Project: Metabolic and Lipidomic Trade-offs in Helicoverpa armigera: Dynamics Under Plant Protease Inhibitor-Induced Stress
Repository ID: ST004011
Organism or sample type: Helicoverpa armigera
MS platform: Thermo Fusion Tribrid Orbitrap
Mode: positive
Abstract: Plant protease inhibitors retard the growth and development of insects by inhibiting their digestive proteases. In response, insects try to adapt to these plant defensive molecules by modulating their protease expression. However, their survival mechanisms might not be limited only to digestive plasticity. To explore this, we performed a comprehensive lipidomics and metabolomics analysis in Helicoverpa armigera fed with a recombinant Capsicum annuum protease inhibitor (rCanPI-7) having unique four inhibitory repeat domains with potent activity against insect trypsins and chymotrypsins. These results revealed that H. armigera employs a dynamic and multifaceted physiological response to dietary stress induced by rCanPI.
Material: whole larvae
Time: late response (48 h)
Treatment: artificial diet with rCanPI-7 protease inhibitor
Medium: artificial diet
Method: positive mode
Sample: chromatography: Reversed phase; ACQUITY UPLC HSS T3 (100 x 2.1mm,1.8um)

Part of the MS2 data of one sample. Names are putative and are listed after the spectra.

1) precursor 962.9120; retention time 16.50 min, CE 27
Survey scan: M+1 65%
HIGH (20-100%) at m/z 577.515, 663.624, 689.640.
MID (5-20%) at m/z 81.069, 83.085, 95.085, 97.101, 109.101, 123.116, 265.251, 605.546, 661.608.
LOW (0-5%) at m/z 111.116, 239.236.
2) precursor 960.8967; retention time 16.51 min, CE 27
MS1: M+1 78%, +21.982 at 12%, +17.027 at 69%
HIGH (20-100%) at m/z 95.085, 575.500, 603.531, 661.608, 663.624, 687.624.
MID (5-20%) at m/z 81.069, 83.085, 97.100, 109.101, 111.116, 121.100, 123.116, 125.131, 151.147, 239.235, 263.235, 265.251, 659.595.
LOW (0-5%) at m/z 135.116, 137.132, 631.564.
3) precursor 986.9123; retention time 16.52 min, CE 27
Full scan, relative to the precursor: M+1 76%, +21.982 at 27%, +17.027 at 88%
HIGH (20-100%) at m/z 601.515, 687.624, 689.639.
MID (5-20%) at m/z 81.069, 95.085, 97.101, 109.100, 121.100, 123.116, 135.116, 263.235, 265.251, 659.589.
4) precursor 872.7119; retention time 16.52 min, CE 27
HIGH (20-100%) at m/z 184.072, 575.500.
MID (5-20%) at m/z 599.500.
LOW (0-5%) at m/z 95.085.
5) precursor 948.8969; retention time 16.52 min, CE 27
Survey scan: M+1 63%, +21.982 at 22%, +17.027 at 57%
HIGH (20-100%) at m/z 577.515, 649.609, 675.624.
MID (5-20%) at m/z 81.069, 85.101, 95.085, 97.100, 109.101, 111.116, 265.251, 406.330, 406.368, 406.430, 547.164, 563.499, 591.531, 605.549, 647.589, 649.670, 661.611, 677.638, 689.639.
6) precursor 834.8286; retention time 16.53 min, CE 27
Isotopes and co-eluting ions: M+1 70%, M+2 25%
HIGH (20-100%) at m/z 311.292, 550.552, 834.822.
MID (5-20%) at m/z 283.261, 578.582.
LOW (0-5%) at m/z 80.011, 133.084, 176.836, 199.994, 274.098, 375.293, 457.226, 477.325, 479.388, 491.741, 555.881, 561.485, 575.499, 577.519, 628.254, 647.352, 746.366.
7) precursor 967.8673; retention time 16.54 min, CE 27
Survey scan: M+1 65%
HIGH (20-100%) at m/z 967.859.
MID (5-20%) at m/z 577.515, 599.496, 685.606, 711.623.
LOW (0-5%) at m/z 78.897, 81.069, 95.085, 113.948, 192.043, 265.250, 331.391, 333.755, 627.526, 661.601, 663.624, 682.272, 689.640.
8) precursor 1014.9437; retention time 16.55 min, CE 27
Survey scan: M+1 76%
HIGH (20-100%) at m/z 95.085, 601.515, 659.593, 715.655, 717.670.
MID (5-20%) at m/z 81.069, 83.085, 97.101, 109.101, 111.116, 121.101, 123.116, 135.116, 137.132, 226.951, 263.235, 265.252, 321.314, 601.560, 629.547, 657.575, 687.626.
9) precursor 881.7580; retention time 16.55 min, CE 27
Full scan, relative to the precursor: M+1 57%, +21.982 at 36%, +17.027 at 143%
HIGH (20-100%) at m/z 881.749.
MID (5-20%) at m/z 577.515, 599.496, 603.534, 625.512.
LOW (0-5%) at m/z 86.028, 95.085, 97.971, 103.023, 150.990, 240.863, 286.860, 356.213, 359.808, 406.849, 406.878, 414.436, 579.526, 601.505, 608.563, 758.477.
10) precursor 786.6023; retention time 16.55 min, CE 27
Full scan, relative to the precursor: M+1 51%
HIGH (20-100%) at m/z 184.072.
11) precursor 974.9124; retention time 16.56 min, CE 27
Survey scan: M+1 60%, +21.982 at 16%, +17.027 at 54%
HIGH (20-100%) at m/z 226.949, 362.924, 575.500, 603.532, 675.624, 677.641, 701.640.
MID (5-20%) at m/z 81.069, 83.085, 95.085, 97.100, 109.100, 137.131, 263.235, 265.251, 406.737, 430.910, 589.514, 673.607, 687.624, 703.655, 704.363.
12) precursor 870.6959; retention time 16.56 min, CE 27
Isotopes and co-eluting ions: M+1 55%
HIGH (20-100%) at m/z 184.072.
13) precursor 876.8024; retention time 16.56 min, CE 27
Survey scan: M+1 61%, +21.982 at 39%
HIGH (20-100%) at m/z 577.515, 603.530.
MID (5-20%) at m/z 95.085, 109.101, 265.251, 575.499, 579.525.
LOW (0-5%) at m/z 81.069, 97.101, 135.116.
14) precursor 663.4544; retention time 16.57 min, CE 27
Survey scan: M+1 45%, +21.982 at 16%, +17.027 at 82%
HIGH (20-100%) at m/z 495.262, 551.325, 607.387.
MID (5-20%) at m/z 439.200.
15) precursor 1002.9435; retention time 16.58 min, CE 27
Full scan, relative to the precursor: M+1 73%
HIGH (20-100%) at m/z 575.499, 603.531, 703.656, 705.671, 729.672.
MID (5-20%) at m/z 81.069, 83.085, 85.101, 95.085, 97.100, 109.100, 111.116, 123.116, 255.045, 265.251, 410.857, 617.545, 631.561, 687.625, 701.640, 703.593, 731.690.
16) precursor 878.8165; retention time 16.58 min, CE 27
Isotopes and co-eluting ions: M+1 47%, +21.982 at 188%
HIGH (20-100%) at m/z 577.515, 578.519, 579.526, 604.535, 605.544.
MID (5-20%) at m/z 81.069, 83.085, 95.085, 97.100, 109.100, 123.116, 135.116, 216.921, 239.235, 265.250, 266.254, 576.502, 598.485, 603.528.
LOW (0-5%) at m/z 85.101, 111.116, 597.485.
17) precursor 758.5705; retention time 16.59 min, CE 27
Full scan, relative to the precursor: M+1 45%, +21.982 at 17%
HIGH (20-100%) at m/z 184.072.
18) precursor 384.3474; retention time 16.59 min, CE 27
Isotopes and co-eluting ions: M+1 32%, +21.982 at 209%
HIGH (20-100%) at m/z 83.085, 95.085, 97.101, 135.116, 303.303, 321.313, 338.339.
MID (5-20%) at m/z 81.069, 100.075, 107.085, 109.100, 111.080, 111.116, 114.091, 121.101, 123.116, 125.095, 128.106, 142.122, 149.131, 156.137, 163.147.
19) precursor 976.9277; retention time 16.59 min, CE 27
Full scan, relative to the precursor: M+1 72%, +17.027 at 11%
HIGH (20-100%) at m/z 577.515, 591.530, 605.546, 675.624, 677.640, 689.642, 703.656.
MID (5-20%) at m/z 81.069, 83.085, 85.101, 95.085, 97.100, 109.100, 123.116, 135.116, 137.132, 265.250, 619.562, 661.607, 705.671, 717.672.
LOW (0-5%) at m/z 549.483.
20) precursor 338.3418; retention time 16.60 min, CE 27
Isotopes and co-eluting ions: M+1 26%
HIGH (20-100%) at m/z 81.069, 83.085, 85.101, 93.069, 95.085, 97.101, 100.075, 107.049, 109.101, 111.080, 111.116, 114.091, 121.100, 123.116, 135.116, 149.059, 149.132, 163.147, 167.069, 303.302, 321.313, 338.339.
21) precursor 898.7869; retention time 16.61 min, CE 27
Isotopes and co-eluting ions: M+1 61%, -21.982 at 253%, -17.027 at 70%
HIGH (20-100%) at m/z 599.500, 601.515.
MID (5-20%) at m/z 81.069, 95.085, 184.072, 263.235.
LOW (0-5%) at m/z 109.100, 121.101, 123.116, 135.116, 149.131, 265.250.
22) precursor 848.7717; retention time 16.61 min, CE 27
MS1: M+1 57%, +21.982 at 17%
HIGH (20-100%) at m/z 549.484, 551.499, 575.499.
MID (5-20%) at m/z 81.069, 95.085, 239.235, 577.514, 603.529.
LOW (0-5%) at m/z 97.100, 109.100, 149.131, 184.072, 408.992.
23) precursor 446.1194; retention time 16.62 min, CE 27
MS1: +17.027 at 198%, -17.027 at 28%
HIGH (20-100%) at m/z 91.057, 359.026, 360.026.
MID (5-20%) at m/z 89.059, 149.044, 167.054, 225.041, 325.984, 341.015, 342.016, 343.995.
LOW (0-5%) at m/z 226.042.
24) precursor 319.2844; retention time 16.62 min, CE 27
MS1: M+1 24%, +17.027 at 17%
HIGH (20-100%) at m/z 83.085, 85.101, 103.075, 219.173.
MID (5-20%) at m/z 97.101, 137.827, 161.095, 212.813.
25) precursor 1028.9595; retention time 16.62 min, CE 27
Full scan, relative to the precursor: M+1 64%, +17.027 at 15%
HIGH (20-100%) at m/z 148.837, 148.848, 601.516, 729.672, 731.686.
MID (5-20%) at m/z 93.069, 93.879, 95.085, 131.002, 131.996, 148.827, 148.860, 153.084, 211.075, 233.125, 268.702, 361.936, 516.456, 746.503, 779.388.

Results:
1 (962.9120): Lipid: TG 58:1 (C61H116O6, [M+NH4]+). Only the total of carbons and double bonds is known.
Peak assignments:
81.069 = C6H9+
83.085 = C6H11+
95.085 = C7H11+
97.101 = C7H13+
109.101 = C8H13+
111.116 = C8H15+
123.116 = C9H15+
239.236 = C16H31O+
265.251 = C18H33O+
577.515 = C37H69O4+
605.546 = C39H73O4+
661.608 = C43H81O4+
663.624 = C43H83O4+
689.640 = C45H85O4+
2 (960.8967): triacylglycerol; TG 58:2; C61H114O6; [M+NH4]+. Only the total of carbons and double bonds is known.
Peak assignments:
81.069 = C6H9+
83.085 = C6H11+
95.085 = C7H11+
97.100 = C7H13+
109.101 = C8H13+
111.116 = C8H15+
121.100 = C9H13+
123.116 = C9H15+
125.131 = C9H17+
135.116 = C10H15+
137.132 = C10H17+
151.147 = C11H19+
239.235 = C16H31O+
263.235 = C18H31O+
265.251 = C18H33O+
575.500 = C37H67O4+
603.531 = C39H71O4+
631.564 = C41H75O4+
659.595 = C43H79O4+
661.608 = C43H81O4+
663.624 = C43H83O4+
687.624 = C45H83O4+
3 (986.9123): Lipid: TG 60:3 (C63H116O6, [M+NH4]+).
Peak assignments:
81.069 = C6H9+
95.085 = C7H11+
97.101 = C7H13+
109.100 = C8H13+
121.100 = C9H13+
123.116 = C9H15+
135.116 = C10H15+
263.235 = C18H31O+
265.251 = C18H33O+
601.515 = C39H69O4+
659.589 = C43H79O4+
687.624 = C45H83O4+
689.639 = C45H85O4+
4 (872.7119): Ion C50H99NO8P+, likely [M+H]+ of C50H98NO8P; structure open. (p = 0.92).
Peak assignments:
95.085 = C7H11+
184.072 = C5H15NO4P+
575.500 = C37H67O4+
5 (948.8969): triacylglycerol; TG 57:1; C60H114O6; [M+NH4]+.
Peak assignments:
81.069 = C6H9+
85.101 = C6H13+
95.085 = C7H11+
97.100 = C7H13+
109.101 = C8H13+
111.116 = C8H15+
265.251 = C18H33O+
406.330 = C25H44NO3+
406.368 = C26H48NO2+
563.499 = C36H67O4+
577.515 = C37H69O4+
591.531 = C38H71O4+
605.549 = C39H73O4+
647.589 = C42H79O4+
649.609 = C42H81O4+
661.611 = C43H81O4+
675.624 = C44H83O4+
677.638 = C44H85O4+
689.639 = C45H85O4+
6 (834.8286): Unassigned.
7 (967.8673): Best ion formula, uncertain: C61H116NaO6+.
Peak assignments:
81.069 = C6H9+
95.085 = C7H11+
599.496 = C37H68NaO4+
627.526 = C39H72NaO4+
661.601 = C41H82NaO4+
711.623 = C45H84NaO4+
967.859 = precursor
8 (1014.9437): triacylglycerol; TG 62:3; C65H120O6; [M+NH4]+. Only the total of carbons and double bonds is known.
Peak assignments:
81.069 = C6H9+
83.085 = C6H11+
95.085 = C7H11+
97.101 = C7H13+
109.101 = C8H13+
111.116 = C8H15+
121.101 = C9H13+
123.116 = C9H15+
135.116 = C10H15+
137.132 = C10H17+
263.235 = C18H31O+
265.252 = C18H33O+
321.314 = C22H41O+
601.515 = C39H69O4+
629.547 = C41H73O4+
657.575 = C43H77O4+
659.593 = C43H79O4+
687.626 = C45H83O4+
715.655 = C47H87O4+
717.670 = C47H89O4+
9 (881.7580): Ion C55H102NaO6+, likely [M+Na]+ of C55H102O6; structure open. Likely class: Glycerolipids. (p = 0.94).
Peak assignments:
95.085 = C7H11+
625.512 = C39H70NaO4+
881.749 = precursor
10 (786.6023): phosphatidylcholine; PC 36:2; C44H84NO8P; [M+H]+. Sum composition; the individual chains are not resolved.
Peak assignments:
184.072 = C5H15NO4P+
11 (974.9124): Level 3: TG 59:2 | C62H116O6 | [M+NH4]+. Sum composition; the individual chains are not resolved.
Peak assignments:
81.069 = C6H9+
83.085 = C6H11+
95.085 = C7H11+
97.100 = C7H13+
109.100 = C8H13+
137.131 = C10H17+
263.235 = C18H31O+
265.251 = C18H33O+
575.500 = C37H67O4+
589.514 = C38H69O4+
603.532 = C39H71O4+
673.607 = C44H81O4+
675.624 = C44H83O4+
677.641 = C44H85O4+
687.624 = C45H83O4+
701.640 = C46H85O4+
703.655 = C46H87O4+
12 (870.6959): PC 42:2, C50H96NO8P, [M+H]+; phosphatidylcholine by its class-specific fragments. Only the total of carbons and double bonds is known.
Peak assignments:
184.072 = C5H15NO4P+
13 (876.8024): Lipid: TG 52:2 (C55H102O6, [M+NH4]+). Sum composition; the individual chains are not resolved.
Peak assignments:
81.069 = C6H9+
95.085 = C7H11+
97.101 = C7H13+
109.101 = C8H13+
135.116 = C10H15+
265.251 = C18H33O+
575.499 = C37H67O4+
577.515 = C37H69O4+
603.530 = C39H71O4+
14 (663.4544): Tris(2,4-di-tert-butylphenyl)phosphate, C42H63O4P, [M+H]+, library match (level 2). SMILES CC(C)(C)c1ccc(OP(=O)(Oc2ccc(C(C)(C)C)cc2C(C)(C)C)Oc2ccc(C(C)(C)C)cc2C(C)(C)C)c(C(C)(C)C)c1.
Peak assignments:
439.200 = C26H32O4P+
495.262 = C30H40O4P+
551.325 = C34H48O4P+
607.387 = C38H56O4P+
15 (1002.9435): Lipid: TG 61:2 (C64H120O6, [M+NH4]+). Sum composition; the individual chains are not resolved.
Peak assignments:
81.069 = C6H9+
83.085 = C6H11+
85.101 = C6H13+
95.085 = C7H11+
97.100 = C7H13+
109.100 = C8H13+
111.116 = C8H15+
123.116 = C9H15+
265.251 = C18H33O+
575.499 = C37H67O4+
603.531 = C39H71O4+
617.545 = C40H73O4+
631.561 = C41H75O4+
687.625 = C45H83O4+
701.640 = C46H85O4+
703.656 = C46H87O4+
705.671 = C46H89O4+
729.672 = C48H89O4+
731.690 = C48H91O4+
16 (878.8165): Level 3: TG 52:1 | C55H104O6 | [M+NH4]+.
Peak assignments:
81.069 = C6H9+
83.085 = C6H11+
85.101 = C6H13+
95.085 = C7H11+
97.100 = C7H13+
109.100 = C8H13+
111.116 = C8H15+
123.116 = C9H15+
135.116 = C10H15+
239.235 = C16H31O+
265.250 = C18H33O+
577.515 = C37H69O4+
579.526 = C37H71O4+
605.544 = C39H73O4+
17 (758.5705): [M+H]+ of PC 34:2, C42H80NO8P.
Peak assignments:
184.072 = C5H15NO4P+
18 (384.3474): Ion C23H46NO3+, likely [M+H]+ of C23H45NO3; structure open. (p = 0.93).
Peak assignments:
81.069 = C6H9+
83.085 = C6H11+
95.085 = C7H11+
97.101 = C7H13+
100.075 = C5H10NO+
107.085 = C8H11+
109.100 = C8H13+
111.080 = C7H11O+
111.116 = C8H15+
114.091 = C6H12NO+
121.101 = C9H13+
123.116 = C9H15+
125.095 = C8H13O+
128.106 = C7H14NO+
135.116 = C10H15+
142.122 = C8H16NO+
149.131 = C11H17+
156.137 = C9H18NO+
163.147 = C12H19+
303.303 = C22H39+
321.313 = C22H41O+
338.339 = C22H44NO+
19 (976.9277): [M+NH4]+ of TG 59:1, C62H118O6 (rule-based lipid annotation).
Peak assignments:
81.069 = C6H9+
83.085 = C6H11+
85.101 = C6H13+
95.085 = C7H11+
97.100 = C7H13+
109.100 = C8H13+
123.116 = C9H15+
135.116 = C10H15+
137.132 = C10H17+
265.250 = C18H33O+
549.483 = C35H65O4+
577.515 = C37H69O4+
591.530 = C38H71O4+
605.546 = C39H73O4+
619.562 = C40H75O4+
661.607 = C43H81O4+
675.624 = C44H83O4+
677.640 = C44H85O4+
689.642 = C45H85O4+
703.656 = C46H87O4+
705.671 = C46H89O4+
717.672 = C47H89O4+
20 (338.3418): Composition C22H44NO+; not identified further. Possibly formed in the source. (p = 1.00).
Peak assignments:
81.069 = C6H9+
83.085 = C6H11+
85.101 = C6H13+
93.069 = C7H9+
95.085 = C7H11+
97.101 = C7H13+
100.075 = C5H10NO+
109.101 = C8H13+
111.080 = C7H11O+
111.116 = C8H15+
114.091 = C6H12NO+
121.100 = C9H13+
123.116 = C9H15+
135.116 = C10H15+
149.132 = C11H17+
163.147 = C12H19+
303.302 = C22H39+
321.313 = C22H41O+
338.339 = precursor
21 (898.7869): Ion C57H104NO6+, likely [M+NH4]+ of C57H100O6; structure open. (p = 0.97).
Peak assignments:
81.069 = C6H9+
95.085 = C7H11+
109.100 = C8H13+
121.101 = C9H13+
123.116 = C9H15+
135.116 = C10H15+
149.131 = C11H17+
263.235 = C18H31O+
265.250 = C18H33O+
599.500 = C39H67O4+
601.515 = C39H69O4+
22 (848.7717): Lipid: TG 50:2 (C53H98O6, [M+NH4]+).
Peak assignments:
81.069 = C6H9+
95.085 = C7H11+
97.100 = C7H13+
109.100 = C8H13+
149.131 = C11H17+
239.235 = C16H31O+
549.484 = C35H65O4+
551.499 = C35H67O4+
575.499 = C37H67O4+
577.514 = C37H69O4+
603.529 = C39H71O4+
23 (446.1194): No confident match or formula.
24 (319.2844): Ion C18H39O4+, likely [M+H]+ of C18H38O4; structure open. Likely class: Organooxygen compounds. (p = 0.94).
Possible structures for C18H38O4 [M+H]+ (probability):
1-[2-[2-(2-methoxyethoxy)ethoxy]ethoxy]undecane, CCCCCCCCCCCOCCOCCOCCOC 0.11
none of these 0.89
Peak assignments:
83.085 = C6H11+
85.101 = C6H13+
97.101 = C7H13+
103.075 = C5H11O2+
25 (1028.9595): Ion C66H126NO6+, likely [M+NH4]+ of C66H122O6; structure open. Likely class: Glycerolipids. (p = 1.00).
Peak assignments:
93.069 = C7H9+
95.085 = C7H11+
211.075 = C14H11O2+
601.516 = C39H69O4+
729.672 = C48H89O4+
731.686 = C48H91O4+
